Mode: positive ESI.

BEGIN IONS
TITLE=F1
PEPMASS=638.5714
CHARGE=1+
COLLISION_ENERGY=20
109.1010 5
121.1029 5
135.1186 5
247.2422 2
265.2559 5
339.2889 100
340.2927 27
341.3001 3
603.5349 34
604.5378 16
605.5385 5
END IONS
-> [M+NH4]+ of DG 18:1_18:1, C39H72O5 (rule-based lipid annotation). Retention time: 339 s.
Annotated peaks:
  m/z 109.1010 C8H13+
  m/z 339.2889 C21H39O3+
  m/z 603.5349 C39H71O4+

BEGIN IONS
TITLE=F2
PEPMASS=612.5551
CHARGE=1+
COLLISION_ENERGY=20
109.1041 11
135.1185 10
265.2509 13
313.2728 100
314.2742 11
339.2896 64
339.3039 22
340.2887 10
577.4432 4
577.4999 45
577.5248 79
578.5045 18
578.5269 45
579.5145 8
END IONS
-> Head-group and chain ions give diacylglycerol: DG 16:0_18:1, C37H70O5, [M+NH4]+. Double-bond positions are not determined. Retention time: 339 s.
Annotated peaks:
  m/z 265.2509 C18H33O+
  m/z 313.2728 C19H37O3+
  m/z 339.2896 C21H39O3+

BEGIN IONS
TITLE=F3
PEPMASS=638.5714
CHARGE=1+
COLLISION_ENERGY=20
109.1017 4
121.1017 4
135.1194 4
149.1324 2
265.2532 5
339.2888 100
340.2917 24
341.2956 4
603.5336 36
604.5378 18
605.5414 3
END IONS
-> diacylglycerol; DG 18:1_18:1; C39H72O5; [M+NH4]+. Retention time: 340 s.
Annotated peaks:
  m/z 265.2532 C18H33O+
  m/z 339.2888 C21H39O3+
  m/z 603.5336 C39H71O4+

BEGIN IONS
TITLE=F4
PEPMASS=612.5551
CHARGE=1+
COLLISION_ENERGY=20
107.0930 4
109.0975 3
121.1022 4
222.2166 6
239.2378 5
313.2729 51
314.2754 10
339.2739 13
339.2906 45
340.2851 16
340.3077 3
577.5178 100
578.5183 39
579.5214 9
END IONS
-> Ion formula C37H74NO5+; adduct and structure open. Confidence 1.00. Retention time: 340 s.
Annotated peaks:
  m/z 121.1022 C9H13+
  m/z 239.2378 C16H31O+
  m/z 313.2729 C19H37O3+
  m/z 339.2906 C21H39O3+
  m/z 340.2851 C20H38NO3+
  m/z 577.5178 C37H69O4+

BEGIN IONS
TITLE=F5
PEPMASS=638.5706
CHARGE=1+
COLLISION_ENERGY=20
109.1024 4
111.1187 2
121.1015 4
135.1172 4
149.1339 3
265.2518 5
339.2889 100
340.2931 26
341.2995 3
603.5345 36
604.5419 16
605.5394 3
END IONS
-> diacylglycerol; DG 18:1_18:1; C39H72O5; [M+NH4]+. Retention time: 340 s.
Annotated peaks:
  m/z 121.1015 C9H13+
  m/z 135.1172 C10H15+
  m/z 265.2518 C18H33O+
  m/z 339.2889 C21H39O3+
  m/z 603.5345 C39H71O4+
  m/z 604.5419 C39H72O4+•

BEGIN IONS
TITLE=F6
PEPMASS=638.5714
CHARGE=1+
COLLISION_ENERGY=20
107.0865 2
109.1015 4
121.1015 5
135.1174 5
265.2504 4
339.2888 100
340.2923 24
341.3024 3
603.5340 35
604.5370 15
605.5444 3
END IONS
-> DG 18:1_18:1, C39H72O5, [M+NH4]+; diacylglycerol by its class-specific fragments. Retention time: 342 s.
Annotated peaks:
  m/z 121.1015 C9H13+
  m/z 135.1174 C10H15+
  m/z 339.2888 C21H39O3+
  m/z 603.5340 C39H71O4+

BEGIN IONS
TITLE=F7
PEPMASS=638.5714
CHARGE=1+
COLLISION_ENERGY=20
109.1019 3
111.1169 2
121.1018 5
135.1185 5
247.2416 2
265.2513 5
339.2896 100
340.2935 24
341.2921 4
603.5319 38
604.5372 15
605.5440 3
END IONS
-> diacylglycerol; DG 18:1_18:1; C39H72O5; [M+NH4]+. Retention time: 342 s.
Annotated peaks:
  m/z 121.1018 C9H13+
  m/z 265.2513 C18H33O+
  m/z 339.2896 C21H39O3+
  m/z 603.5319 C39H71O4+

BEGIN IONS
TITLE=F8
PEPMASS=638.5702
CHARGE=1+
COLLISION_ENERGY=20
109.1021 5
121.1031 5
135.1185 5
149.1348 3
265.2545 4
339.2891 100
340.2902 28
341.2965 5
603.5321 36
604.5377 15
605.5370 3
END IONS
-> Head-group and chain ions give diacylglycerol: DG 18:1_18:1, C39H72O5, [M+NH4]+. Retention time: 343 s.
Annotated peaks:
  m/z 109.1021 C8H13+
  m/z 265.2545 C18H33O+
  m/z 339.2891 C21H39O3+
  m/z 603.5321 C39H71O4+

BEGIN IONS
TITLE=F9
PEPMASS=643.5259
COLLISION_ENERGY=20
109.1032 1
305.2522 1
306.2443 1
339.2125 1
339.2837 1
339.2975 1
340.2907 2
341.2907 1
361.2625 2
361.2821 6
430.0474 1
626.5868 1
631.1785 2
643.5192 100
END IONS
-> No annotation. Retention time: 343 s.

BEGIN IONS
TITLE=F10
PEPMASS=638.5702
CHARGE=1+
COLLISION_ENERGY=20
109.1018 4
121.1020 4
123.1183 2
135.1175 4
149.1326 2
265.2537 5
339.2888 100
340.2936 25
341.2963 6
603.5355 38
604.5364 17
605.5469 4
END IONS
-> Head-group and chain ions give diacylglycerol: DG 18:1_18:1, C39H72O5, [M+NH4]+. Retention time: 343 s.
Annotated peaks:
  m/z 265.2537 C18H33O+
  m/z 339.2888 C21H39O3+
  m/z 603.5355 C39H71O4+

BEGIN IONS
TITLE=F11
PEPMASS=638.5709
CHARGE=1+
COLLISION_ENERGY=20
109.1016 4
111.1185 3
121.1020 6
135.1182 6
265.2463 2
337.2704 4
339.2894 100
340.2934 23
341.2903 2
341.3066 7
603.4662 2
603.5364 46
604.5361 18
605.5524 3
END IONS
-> Lipid: DG 18:1_18:1 (C39H72O5, [M+NH4]+). Retention time: 344 s.
Annotated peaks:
  m/z 121.1020 C9H13+
  m/z 339.2894 C21H39O3+
  m/z 341.3066 C21H41O3+
  m/z 603.5364 C39H71O4+

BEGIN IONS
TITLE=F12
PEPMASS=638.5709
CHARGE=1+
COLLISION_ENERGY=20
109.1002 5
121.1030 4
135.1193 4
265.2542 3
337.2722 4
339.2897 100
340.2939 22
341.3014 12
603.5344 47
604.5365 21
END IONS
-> DG 18:1_18:1, C39H72O5, [M+NH4]+; diacylglycerol by its class-specific fragments. Double-bond positions are not determined. Retention time: 344 s.
Annotated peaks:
  m/z 109.1002 C8H13+
  m/z 337.2722 C21H37O3+
  m/z 339.2897 C21H39O3+
  m/z 603.5344 C39H71O4+

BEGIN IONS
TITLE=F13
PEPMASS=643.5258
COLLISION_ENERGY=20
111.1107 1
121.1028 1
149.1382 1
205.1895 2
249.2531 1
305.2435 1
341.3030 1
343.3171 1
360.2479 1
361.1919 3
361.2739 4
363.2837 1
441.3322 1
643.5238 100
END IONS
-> Unknown. Retention time: 344 s.

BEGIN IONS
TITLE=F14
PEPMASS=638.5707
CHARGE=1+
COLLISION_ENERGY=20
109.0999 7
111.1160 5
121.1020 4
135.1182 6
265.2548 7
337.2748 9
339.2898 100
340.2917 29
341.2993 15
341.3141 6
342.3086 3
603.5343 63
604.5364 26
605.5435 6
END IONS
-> Fragments are those of a diacylglycerol. Mass fits DG 18:1_18:1, C39H72O5, as [M+NH4]+. Retention time: 344 s.
Annotated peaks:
  m/z 111.1160 C8H15+
  m/z 121.1020 C9H13+
  m/z 337.2748 C21H37O3+
  m/z 339.2898 C21H39O3+
  m/z 603.5343 C39H71O4+

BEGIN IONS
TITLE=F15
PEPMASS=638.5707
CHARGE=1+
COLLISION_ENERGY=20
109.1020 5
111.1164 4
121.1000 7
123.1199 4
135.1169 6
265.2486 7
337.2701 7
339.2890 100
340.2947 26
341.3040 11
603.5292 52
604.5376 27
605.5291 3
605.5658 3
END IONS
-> Head-group and chain ions give diacylglycerol: DG 18:1_18:1, C39H72O5, [M+NH4]+. Chain lengths come from the fragments; sn-positions and double-bond positions are open. Retention time: 345 s.
Annotated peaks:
  m/z 109.1020 C8H13+
  m/z 121.1000 C9H13+
  m/z 135.1169 C10H15+
  m/z 339.2890 C21H39O3+
  m/z 341.3040 C21H41O3+

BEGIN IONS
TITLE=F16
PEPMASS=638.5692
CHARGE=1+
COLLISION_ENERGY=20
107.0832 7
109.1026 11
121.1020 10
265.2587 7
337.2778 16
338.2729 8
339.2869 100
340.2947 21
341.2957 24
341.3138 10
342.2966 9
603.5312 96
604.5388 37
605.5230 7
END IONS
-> Lipid: DG 18:1_18:1 (C39H72O5, [M+NH4]+). Retention time: 346 s.
Annotated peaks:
  m/z 121.1020 C9H13+
  m/z 337.2778 C24H35N+•
  m/z 339.2869 C21H39O3+
  m/z 603.5312 C39H71O4+
  m/z 604.5388 C39H72O4+•

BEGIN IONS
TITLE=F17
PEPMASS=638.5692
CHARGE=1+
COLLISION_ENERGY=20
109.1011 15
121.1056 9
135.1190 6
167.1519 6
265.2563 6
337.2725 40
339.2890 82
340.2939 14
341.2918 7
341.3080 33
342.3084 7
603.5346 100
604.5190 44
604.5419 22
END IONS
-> Ion formula C39H76NO5+; adduct and structure open. Confidence 0.98. Retention time: 346 s.
Annotated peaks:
  m/z 109.1011 C8H13+
  m/z 337.2725 C21H37O3+
  m/z 339.2890 C21H39O3+
  m/z 341.3080 C24H39N+•
  m/z 603.5346 C39H71O4+
  m/z 604.5419 C39H72O4+•

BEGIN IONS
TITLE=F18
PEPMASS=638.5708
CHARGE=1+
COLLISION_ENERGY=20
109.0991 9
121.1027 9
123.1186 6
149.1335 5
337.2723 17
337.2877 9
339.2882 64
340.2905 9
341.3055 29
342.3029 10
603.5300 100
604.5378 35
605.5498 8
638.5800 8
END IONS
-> Fragments are those of a diacylglycerol. Mass fits DG 36:2, C39H72O5, as [M+NH4]+. Retention time: 346 s.
Annotated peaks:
  m/z 149.1335 C11H17+
  m/z 337.2723 C21H37O3+
  m/z 337.2877 C25H37+
  m/z 339.2882 C21H39O3+
  m/z 341.3055 C21H41O3+
  m/z 342.3029 C20H40NO3+

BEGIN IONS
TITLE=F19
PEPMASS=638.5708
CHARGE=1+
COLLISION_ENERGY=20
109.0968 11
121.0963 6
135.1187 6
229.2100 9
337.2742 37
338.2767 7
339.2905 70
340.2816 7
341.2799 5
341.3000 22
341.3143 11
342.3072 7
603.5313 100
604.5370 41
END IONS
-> [M+NH4]+ of DG 36:2, C39H72O5 (rule-based lipid annotation). Retention time: 347 s.
Annotated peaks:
  m/z 337.2742 C21H37O3+
  m/z 339.2905 C21H39O3+
  m/z 603.5313 C39H71O4+

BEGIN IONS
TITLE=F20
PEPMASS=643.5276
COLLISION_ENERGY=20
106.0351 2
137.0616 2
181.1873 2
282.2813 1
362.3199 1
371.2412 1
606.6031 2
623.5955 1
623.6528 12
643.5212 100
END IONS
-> No confident match or formula. Retention time: 347 s.

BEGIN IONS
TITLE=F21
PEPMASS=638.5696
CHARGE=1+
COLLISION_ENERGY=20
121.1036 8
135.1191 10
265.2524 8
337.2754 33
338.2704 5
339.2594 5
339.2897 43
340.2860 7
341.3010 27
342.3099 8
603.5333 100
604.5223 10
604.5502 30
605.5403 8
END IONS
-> [M+NH4]+ of DG 36:2, C39H72O5 (rule-based lipid annotation). Retention time: 347 s.
Annotated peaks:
  m/z 265.2524 C18H33O+
  m/z 337.2754 C21H37O3+
  m/z 338.2704 C20H36NO3+
  m/z 339.2897 C21H39O3+
  m/z 340.2860 C20H38NO3+
  m/z 603.5333 C39H71O4+

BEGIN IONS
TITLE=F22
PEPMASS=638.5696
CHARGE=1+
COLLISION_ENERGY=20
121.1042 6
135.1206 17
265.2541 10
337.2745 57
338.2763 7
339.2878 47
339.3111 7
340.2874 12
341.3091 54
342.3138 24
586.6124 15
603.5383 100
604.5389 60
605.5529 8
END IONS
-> Ion formula C39H76NO5+; adduct and structure open. Likely class: Glycerolipids. Confidence 1.00. Retention time: 347 s.
Annotated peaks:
  m/z 265.2541 C18H33O+
  m/z 337.2745 C21H37O3+
  m/z 339.2878 C21H39O3+
  m/z 341.3091 C24H39N+•
  m/z 603.5383 C39H71O4+
  m/z 604.5389 C39H72O4+•

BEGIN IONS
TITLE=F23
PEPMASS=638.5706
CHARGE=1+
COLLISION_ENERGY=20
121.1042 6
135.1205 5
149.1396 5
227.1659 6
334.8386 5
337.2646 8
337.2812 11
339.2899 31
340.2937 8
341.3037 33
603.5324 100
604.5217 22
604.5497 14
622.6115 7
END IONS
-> Level 3: DG 36:2 | C39H72O5 | [M+NH4]+. Retention time: 348 s.
Annotated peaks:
  m/z 227.1659 C13H23O3+
  m/z 339.2899 C21H39O3+
  m/z 341.3037 C21H41O3+
  m/z 603.5324 C39H71O4+

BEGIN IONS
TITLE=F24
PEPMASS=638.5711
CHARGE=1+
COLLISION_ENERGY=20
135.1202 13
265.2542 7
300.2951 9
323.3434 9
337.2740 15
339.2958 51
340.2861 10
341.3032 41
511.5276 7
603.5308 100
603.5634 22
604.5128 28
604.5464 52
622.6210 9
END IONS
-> Level 3: DG 18:0_18:2 | C39H72O5 | [M+NH4]+. Double-bond positions are not determined. Retention time: 349 s.
Annotated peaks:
  m/z 265.2542 C18H33O+
  m/z 337.2740 C21H37O3+
  m/z 340.2861 C20H38NO3+
  m/z 341.3032 C21H41O3+
  m/z 511.5276 C37H67+
  m/z 603.5308 C39H71O4+
  m/z 604.5464 C39H72O4+•

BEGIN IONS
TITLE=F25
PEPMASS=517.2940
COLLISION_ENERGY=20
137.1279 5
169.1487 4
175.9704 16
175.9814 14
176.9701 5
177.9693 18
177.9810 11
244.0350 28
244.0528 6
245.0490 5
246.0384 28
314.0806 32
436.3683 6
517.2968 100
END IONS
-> No confident match or formula. Retention time: 365 s.

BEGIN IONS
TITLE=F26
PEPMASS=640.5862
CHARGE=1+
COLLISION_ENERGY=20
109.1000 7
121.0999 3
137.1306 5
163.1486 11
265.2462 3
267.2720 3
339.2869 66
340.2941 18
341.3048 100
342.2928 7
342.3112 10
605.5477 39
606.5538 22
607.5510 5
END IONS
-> Lipid: DG 18:0_18:1 (C39H74O5, [M+NH4]+). Retention time: 366 s.
Annotated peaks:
  m/z 109.1000 C8H13+
  m/z 163.1486 C12H19+
  m/z 339.2869 C21H39O3+
  m/z 341.3048 C21H41O3+
  m/z 605.5477 C39H73O4+

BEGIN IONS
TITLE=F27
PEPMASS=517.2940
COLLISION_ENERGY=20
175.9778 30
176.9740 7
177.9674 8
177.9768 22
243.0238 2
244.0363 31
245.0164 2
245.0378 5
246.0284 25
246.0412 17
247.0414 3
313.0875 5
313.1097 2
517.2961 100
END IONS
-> Unknown. Retention time: 366 s.

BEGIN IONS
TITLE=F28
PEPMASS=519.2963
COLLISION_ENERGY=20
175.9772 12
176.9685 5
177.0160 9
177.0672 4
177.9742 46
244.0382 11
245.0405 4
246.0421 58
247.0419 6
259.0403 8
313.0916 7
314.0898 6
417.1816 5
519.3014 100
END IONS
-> No annotation. Retention time: 367 s.

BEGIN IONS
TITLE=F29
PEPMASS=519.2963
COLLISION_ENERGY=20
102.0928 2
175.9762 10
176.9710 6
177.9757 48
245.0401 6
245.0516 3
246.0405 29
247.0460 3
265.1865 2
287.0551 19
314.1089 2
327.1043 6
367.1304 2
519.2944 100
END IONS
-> Unassigned. Retention time: 367 s.

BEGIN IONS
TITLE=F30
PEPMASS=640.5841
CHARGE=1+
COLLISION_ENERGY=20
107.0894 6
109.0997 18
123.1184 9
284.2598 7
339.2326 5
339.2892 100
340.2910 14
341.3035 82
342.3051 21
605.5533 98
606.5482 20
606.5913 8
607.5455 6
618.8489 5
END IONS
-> Head-group and chain ions give diacylglycerol: DG 18:0_18:1, C39H74O5, [M+NH4]+. Retention time: 368 s.
Annotated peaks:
  m/z 284.2598 C17H34NO2+
  m/z 339.2892 C21H39O3+
  m/z 341.3035 C21H41O3+
  m/z 605.5533 C39H73O4+
  m/z 606.5482 C38H72NO4+

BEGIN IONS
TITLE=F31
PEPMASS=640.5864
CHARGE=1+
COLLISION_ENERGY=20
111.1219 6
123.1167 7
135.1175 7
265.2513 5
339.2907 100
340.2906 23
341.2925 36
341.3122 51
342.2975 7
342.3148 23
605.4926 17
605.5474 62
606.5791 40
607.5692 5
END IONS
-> Ion formula C39H78NO5+; adduct and structure open. Likely class: Glycerolipids. Confidence 0.99. Retention time: 368 s.
Annotated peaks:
  m/z 123.1167 C9H15+
  m/z 135.1175 C10H15+
  m/z 265.2513 C18H33O+
  m/z 339.2907 C21H39O3+
  m/z 605.5474 C39H73O4+

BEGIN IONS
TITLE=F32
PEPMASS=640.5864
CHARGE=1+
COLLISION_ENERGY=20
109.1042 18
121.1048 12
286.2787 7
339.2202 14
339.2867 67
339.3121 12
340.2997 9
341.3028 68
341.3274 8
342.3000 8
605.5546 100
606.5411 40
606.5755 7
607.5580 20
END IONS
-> Ion formula C39H78NO5+; adduct and structure open. Confidence 1.00. Retention time: 369 s.
Annotated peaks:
  m/z 340.2997 C24H38N+
  m/z 341.3028 C21H41O3+
  m/z 342.3000 C20H40NO3+
  m/z 605.5546 C39H73O4+
  m/z 606.5411 C38H72NO4+

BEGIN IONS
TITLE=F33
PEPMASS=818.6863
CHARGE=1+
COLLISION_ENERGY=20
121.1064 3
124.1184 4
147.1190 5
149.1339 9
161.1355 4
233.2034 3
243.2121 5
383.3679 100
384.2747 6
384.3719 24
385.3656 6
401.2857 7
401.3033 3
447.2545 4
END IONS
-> CCCCCCCCCCCCCCCC(=O)OCC1OC(OC2CCC3(C)C(=CCC4C3CCC3(C)C(C(C)CCC(C)C(C)C)CCC43)C2)C(O)C(O)C1O or a close isomer (C50H88O7, [M+NH4]+). Likely class: Steroids and steroid derivatives. Confidence 0.90. Retention time: 373 s.
Structure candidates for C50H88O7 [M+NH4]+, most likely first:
  CCCCCCCCCCCCCCCC(=O)OCC1OC(OC2CCC3(C)C(=CCC4C3CCC3(C)C(C(C)CCC(C)C(C)C)CCC43)C2)C(O)C(O)C1O, p=47%
  CCCCCCCCCCCCCCCC(=O)OCC1OC(OC2CCC3C(=CCC4C3CCC3(C)C(C(C)CCC(CC)C(C)C)CCC43)C2)C(O)C(O)C1O (in silico), p=4%
  CCCCCCCCCCCCCCCC(=O)OCC1OC(OC2CCC3(C)C(=CCC4C5CCC(C(C)CCC(CC)C(C)C)C5CCC43)C2)C(O)C(O)C1O (in silico), p=4%
  something else, p=45%
Annotated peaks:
  m/z 243.2121 C18H27+
  m/z 383.3679 C28H47+
  m/z 384.2747 C21H38NO5+
  m/z 385.3656 C24H49O3+
  m/z 401.2857 C29H37O+

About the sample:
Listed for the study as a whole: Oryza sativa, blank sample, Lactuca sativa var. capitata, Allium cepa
MS platform: Waters Xevo G2 Q-Tof
This injection: biomaterial provider: NARO Genebank; cultivar: Kasalath; organism: Oryza sativa
Data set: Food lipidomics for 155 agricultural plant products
